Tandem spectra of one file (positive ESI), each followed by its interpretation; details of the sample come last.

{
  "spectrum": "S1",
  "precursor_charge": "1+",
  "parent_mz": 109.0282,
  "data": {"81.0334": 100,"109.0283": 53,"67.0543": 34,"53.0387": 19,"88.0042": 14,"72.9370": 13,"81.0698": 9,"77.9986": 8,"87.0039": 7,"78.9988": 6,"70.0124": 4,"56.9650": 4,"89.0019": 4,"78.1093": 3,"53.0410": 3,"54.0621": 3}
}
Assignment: Ion formula C6H5O2+; adduct and structure open. Retention 88 s.
Possible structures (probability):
1,4-benzoquinone, O=C1C=CC(=O)C=C1 as [M+H]+ 0.41
1,2-Benzoquinone, O=C1C=CC=CC1=O as [M+H]+ 0.16
Pyrogallol, Oc1cccc(O)c1O as [M+H-H2O]+ 0.04
Hydroxyquinol, Oc1ccc(O)c(O)c1 as [M+H-H2O]+ 0.04
other 0.35
Assigned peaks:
m/z 109.0283 C6H5O2+ (precursor)
m/z 81.0334 C5H5O+ (loss of CO)
m/z 53.0387 C4H5+ (loss of C2O2)

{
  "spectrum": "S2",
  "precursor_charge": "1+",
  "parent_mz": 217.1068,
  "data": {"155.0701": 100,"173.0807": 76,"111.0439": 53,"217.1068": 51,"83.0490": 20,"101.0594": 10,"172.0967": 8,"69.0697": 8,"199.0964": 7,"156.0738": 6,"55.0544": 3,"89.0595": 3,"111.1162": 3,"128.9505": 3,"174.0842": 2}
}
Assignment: Ion formula C10H17O5+; adduct and structure open. Retention 87 s.
Assigned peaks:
m/z 217.1068 C10H17O5+ (precursor)
m/z 199.0964 C10H15O4+ (loss of H2O)
m/z 173.0807 C8H13O4+ (loss of C2H4O)
m/z 155.0701 C8H11O3+ (loss of C2H6O2)
m/z 111.0439 C6H7O2+ (loss of C4H10O3)
m/z 101.0594 C5H9O2+ (loss of C5H8O3)
m/z 83.0490 C5H7O+ (loss of C5H10O4)
m/z 69.0697 C5H9+ (loss of C5H8O5)

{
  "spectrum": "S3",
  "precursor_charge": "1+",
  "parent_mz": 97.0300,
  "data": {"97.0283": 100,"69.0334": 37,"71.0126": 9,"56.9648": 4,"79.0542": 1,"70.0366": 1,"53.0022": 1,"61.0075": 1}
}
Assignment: Ion formula C5H5O2+; adduct and structure open. Retention 88 s.
Assigned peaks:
m/z 97.0283 C5H5O2+ (precursor)
m/z 71.0126 C3H3O2+ (loss of C2H2)
m/z 69.0334 C4H5O+ (loss of CO)

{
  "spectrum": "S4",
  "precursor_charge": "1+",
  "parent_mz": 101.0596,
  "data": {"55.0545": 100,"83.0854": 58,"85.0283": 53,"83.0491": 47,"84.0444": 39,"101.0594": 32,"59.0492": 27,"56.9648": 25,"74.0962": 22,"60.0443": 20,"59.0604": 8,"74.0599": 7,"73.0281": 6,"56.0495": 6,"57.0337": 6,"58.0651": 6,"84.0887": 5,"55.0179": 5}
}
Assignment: Ion formula C5H9O2+; adduct and structure open. May be an in-source fragment. Retention 87 s.
Assigned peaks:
m/z 101.0594 C5H9O2+ (precursor)
m/z 85.0283 C4H5O2+ (loss of CH4)
m/z 83.0491 C5H7O+ (loss of H2O)
m/z 73.0281 C3H5O2+ (loss of C2H4)
m/z 59.0492 C3H7O+ (loss of C2H2O)
m/z 57.0337 C3H5O+ (loss of C2H4O)
m/z 55.0545 C4H7+ (loss of CH2O2)
m/z 55.0179 C3H3O+ (loss of C2H6O)

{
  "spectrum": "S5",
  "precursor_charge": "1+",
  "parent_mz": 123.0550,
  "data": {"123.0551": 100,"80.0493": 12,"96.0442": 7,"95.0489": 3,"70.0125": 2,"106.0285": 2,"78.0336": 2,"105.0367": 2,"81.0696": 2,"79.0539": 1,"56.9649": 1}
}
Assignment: [M+H]+ of C6H6N2O: Nicotinamide, NC(=O)c1cccnc1. Class: Pyridines and derivatives. Retention 88 s.
Possible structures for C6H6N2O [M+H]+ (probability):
Nicotinamide, NC(=O)c1cccnc1 0.92
other 0.08
Assigned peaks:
m/z 123.0551 C6H7N2O+ (precursor)
m/z 106.0285 C6H4NO+ (loss of NH3)
m/z 96.0442 C5H6NO+ (loss of HCN)
m/z 80.0493 C5H6N+ (loss of HNCO)
m/z 78.0336 C5H4N+ (loss of CH3NO)

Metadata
The study covers: Bacteria, Fungi
Acquired on: Q Exactive Plus
Study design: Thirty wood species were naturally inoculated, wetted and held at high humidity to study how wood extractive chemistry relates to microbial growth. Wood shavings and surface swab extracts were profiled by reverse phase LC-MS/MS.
Method: reverse phase LC-MS/MS, Q Exactive Plus
Material: wood shavings extract
Extract: 50% methanol soak
Dataset: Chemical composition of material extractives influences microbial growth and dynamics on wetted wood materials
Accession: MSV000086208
